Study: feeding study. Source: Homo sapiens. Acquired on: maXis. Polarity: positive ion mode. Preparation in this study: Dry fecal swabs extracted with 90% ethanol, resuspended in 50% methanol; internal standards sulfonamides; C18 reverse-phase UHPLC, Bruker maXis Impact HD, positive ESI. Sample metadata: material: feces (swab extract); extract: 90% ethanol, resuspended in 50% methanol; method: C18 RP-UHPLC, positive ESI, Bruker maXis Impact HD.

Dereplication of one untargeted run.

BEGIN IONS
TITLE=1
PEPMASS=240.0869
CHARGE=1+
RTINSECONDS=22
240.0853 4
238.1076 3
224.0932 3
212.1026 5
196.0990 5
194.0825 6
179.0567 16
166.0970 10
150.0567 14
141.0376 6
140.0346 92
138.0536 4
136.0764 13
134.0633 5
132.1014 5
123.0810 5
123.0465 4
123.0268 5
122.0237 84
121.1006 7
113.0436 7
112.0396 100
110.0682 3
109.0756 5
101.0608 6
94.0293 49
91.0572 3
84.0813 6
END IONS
C11H14NO5+; most likely C11H13NO5 as [M+H]+. No structure assigned. Likely class: Pyridines and derivatives.
Annotated peaks: m/z 240.0853 precursor | m/z 196.0990 C10H14NO3+ loss of CO2 | m/z 194.0825 C10H12NO3+ loss of CH2O2 | m/z 150.0567 C8H8NO2+ loss of C3H6O3 | m/z 140.0346 C6H6NO3+ loss of C5H8O2 | m/z 136.0764 C8H10NO+ loss of C3H4O4 | m/z 122.0237 C6H4NO2+ loss of C5H10O3 | m/z 121.1006 C9H13+ loss of C2HNO5 | m/z 112.0396 C5H6NO2+ loss of C6H8O3 | m/z 101.0608 C5H9O2+ loss of C6H5NO3 | m/z 94.0293 C5H4NO+ loss of C6H10O4 | m/z 84.0813 C5H10N+ loss of C6H4O5

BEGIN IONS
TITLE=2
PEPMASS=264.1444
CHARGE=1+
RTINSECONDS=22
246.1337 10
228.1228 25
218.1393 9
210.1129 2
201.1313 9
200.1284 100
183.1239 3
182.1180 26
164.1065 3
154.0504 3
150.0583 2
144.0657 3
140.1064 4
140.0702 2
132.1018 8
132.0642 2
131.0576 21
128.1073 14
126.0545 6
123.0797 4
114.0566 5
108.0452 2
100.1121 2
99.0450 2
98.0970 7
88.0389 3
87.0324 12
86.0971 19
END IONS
Level 3: related to the [M+H]+ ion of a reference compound, CC(C)(C)C(N)C(=O)OCC(=O)C(O)C(O)C(O)CO, with -CH2O (-30.0106 Da). 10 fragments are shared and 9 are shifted. That gives C11H21NO6 ([M+H]+). The link is tentative.
Annotated peaks: m/z 246.1337 C11H20NO5+ loss of H2O | m/z 228.1228 C11H18NO4+ loss of 2 H2O | m/z 218.1393 C10H20NO4+ loss of CH2O2 | m/z 210.1129 C11H16NO3+ loss of 3 H2O | m/z 200.1284 C10H18NO3+ loss of CH2O2 + H2O | m/z 182.1180 C10H16NO2+ loss of CH6O4 | m/z 164.1065 C10H14NO+ loss of CH8O5 | m/z 140.1064 C8H14NO+ loss of C3H8O5 | m/z 132.1018 C6H14NO2+ loss of C5H8O4 | m/z 128.1073 C7H14NO+ loss of C4H8O5 | m/z 126.0545 C6H8NO2+ loss of C5H14O4 | m/z 98.0970 C6H12N+ loss of C5H10O6 | m/z 86.0971 C5H12N+ loss of C6H10O6

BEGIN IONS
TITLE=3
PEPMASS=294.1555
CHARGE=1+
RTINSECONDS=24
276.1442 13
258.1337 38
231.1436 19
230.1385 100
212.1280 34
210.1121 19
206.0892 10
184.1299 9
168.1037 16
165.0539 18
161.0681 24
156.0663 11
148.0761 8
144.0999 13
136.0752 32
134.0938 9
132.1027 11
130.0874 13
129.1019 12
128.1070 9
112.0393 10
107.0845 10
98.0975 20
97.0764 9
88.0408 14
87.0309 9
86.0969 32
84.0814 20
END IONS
C12H24NO7+; most likely C12H23NO7 as [M+H]+. No structure assigned.
Annotated peaks: m/z 276.1442 C12H22NO6+ loss of H2O | m/z 258.1337 C12H20NO5+ loss of 2 H2O | m/z 230.1385 C11H20NO4+ loss of CH2O2 + H2O | m/z 212.1280 C11H18NO3+ loss of CH6O4 | m/z 210.1121 C11H16NO3+ loss of CH8O4 | m/z 168.1037 C9H14NO2+ loss of C3H10O5 | m/z 165.0539 C9H9O3+ loss of C3H15NO4 | m/z 156.0663 C7H10NO3+ loss of C5H14O4 | m/z 148.0761 C9H10NO+ loss of C3H14O6 | m/z 136.0752 C8H10NO+ loss of C4H14O6 | m/z 132.1027 C6H14NO2+ loss of C6H10O5 | m/z 130.0874 C6H12NO2+ loss of C6H12O5 | m/z 128.1070 C7H14NO+ loss of C5H10O6 | m/z 112.0393 C5H6NO2+ loss of C7H18O5 | m/z 107.0845 C8H11+ loss of C4H13NO7 | m/z 98.0975 C6H12N+ loss of C6H12O7 | m/z 88.0408 C3H6NO2+ | m/z 86.0969 C5H12N+ | m/z 84.0814 C5H10N+

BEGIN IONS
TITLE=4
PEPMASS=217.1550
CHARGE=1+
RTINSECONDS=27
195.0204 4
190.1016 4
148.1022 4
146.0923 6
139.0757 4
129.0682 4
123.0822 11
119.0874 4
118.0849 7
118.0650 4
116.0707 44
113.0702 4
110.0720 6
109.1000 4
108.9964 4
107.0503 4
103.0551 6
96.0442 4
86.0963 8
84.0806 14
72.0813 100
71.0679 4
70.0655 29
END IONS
C10H21N2O3+; most likely C10H20N2O3 as [M+H]+. No structure assigned. Likely class: Carboxylic acids and derivatives.
Annotated peaks: m/z 139.0757 C8H11O2+ loss of C2H10N2O | m/z 119.0874 C9H11+ loss of CH10N2O3 | m/z 118.0849 C5H12NO2+ loss of C5H9NO | m/z 118.0650 C8H8N+ loss of C2H13NO3 | m/z 116.0707 C5H10NO2+ loss of C5H11NO | m/z 109.1000 C8H13+ loss of C2H8N2O3 | m/z 107.0503 C7H7O+ loss of C3H14N2O2 | m/z 103.0551 C8H7+ loss of C2H14N2O3 | m/z 96.0442 C5H6NO+ loss of C5H15NO2 | m/z 86.0963 C5H12N+ loss of C5H9NO3 | m/z 84.0806 C5H10N+ loss of C5H11NO3 | m/z 72.0813 C4H10N+ loss of C6H11NO3 | m/z 70.0655 C4H8N+ loss of C6H13NO3
Structure candidates for C10H20N2O3 [M+H]+, most likely first: Valylvaline, CC(C)C(N)C(=O)NC(C(=O)O)C(C)C (0.16) | not listed (0.84)

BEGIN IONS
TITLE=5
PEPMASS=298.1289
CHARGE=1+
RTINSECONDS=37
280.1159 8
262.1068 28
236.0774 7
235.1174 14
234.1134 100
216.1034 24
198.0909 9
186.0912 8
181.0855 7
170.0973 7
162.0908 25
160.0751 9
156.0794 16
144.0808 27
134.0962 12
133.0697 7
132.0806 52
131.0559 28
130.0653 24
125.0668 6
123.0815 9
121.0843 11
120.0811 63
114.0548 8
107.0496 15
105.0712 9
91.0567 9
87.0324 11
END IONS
C14H20NO6+; most likely C14H19NO6 as [M+H]+. No structure assigned. Likely class: Carboxylic acids and derivatives.
Annotated peaks: m/z 280.1159 C14H18NO5+ loss of H2O | m/z 262.1068 C14H16NO4+ loss of 2 H2O | m/z 234.1134 C13H16NO3+ loss of CH2O2 + H2O | m/z 216.1034 C13H14NO2+ loss of CH6O4 | m/z 198.0909 C13H12NO+ loss of CH8O5 | m/z 186.0912 C12H12NO+ loss of C2H8O5 | m/z 170.0973 C12H12N+ loss of C2H8O6 | m/z 162.0908 C10H12NO+ loss of C4H8O5 | m/z 160.0751 C10H10NO+ loss of C4H10O5 | m/z 156.0794 C11H10N+ loss of C3H10O6 | m/z 144.0808 C10H10N+ loss of C4H10O6 | m/z 134.0962 C9H12N+ loss of C5H8O6 | m/z 132.0806 C9H10N+ loss of C5H10O6 | m/z 130.0653 C9H8N+ loss of C5H12O6 | m/z 120.0811 C8H10N+ loss of C6H10O6 | m/z 114.0548 C5H8NO2+ loss of C9H12O4 | m/z 107.0496 C7H7O+ loss of C7H13NO5 | m/z 105.0712 C8H9+ loss of C6H11NO6
Structure candidates for C14H19NO6 [M+H]+, most likely first: O=C(O)C(Cc1ccccc1)NCC1(O)OCC(O)C1O (0.28) | O=CC(NC(Cc1ccccc1)C(=O)O)C(O)C(O)CO (in silico) (0.05) | O=C(O)C(Cc1ccccc1)N=CC(O)C(O)C(O)CO (in silico) (0.03) | not listed (0.64)

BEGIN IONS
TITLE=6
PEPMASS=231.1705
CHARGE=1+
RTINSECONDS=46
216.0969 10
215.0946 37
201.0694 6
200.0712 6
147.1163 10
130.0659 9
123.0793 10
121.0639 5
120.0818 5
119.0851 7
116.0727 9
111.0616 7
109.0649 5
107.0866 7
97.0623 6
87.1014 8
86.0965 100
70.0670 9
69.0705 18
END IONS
C11H23N2O3+; most likely C11H22N2O3 as [M+H]+. No structure assigned. Likely class: Carboxylic acids and derivatives.
Annotated peaks: m/z 121.0639 C8H9O+ loss of C3H14N2O2 | m/z 120.0818 C8H10N+ loss of C3H13NO3 | m/z 119.0851 C9H11+ loss of C2H12N2O3 | m/z 109.0649 C7H9O+ loss of C4H14N2O2 | m/z 107.0866 C8H11+ loss of C3H12N2O3 | m/z 86.0965 C5H12N+ loss of C6H11NO3 | m/z 69.0705 C5H9+ loss of C6H14N2O3

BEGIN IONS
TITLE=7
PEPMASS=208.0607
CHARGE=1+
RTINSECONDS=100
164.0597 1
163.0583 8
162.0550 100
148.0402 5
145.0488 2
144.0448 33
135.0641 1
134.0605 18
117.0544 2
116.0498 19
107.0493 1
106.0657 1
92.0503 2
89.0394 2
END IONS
C10H10NO4+; most likely C10H9NO4 as [M+H]+. No structure assigned. Likely class: Indoles and derivatives.
Annotated peaks: m/z 162.0550 C9H8NO2+ loss of CH2O2 | m/z 148.0402 C8H6NO2+ loss of C2H4O2 | m/z 144.0448 C9H6NO+ loss of CH2O2 + H2O | m/z 134.0605 C8H8NO+ loss of C2H2O3 | m/z 116.0498 C8H6N+ loss of C2H4O4
Structure candidates for C10H9NO4 [M+H]+, most likely first: 2-(7-hydroxy-2-oxo-1,3-dihydroindol-3-yl)acetic acid, O=C(O)CC1C(=O)Nc2c(O)cccc21 (0.14) | 2-(6-hydroxy-2-oxo-1,3-dihydroindol-3-yl)acetic acid, O=C(O)CC1C(=O)Nc2cc(O)ccc21 (0.05) | 2-(5-hydroxy-2-oxo-1,3-dihydroindol-3-yl)acetic acid, O=C(O)CC1C(=O)Nc2ccc(O)cc21 (in silico) (0.03) | not listed (0.78)

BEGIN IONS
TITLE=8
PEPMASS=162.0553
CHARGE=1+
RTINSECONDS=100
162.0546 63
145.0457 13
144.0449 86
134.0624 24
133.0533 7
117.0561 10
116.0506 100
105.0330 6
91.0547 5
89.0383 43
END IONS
Composition C9H8NO2+; not identified further. Likely class: Quinolines and derivatives. Possibly formed in the source.
Annotated peaks: m/z 162.0546 precursor | m/z 144.0449 C9H6NO+ loss of H2O | m/z 116.0506 C8H6N+ loss of CH2O2 | m/z 105.0330 C7H5O+ loss of C2H3NO | m/z 91.0547 C7H7+ loss of C2HNO2 | m/z 89.0383 C7H5+ loss of C2H3NO2
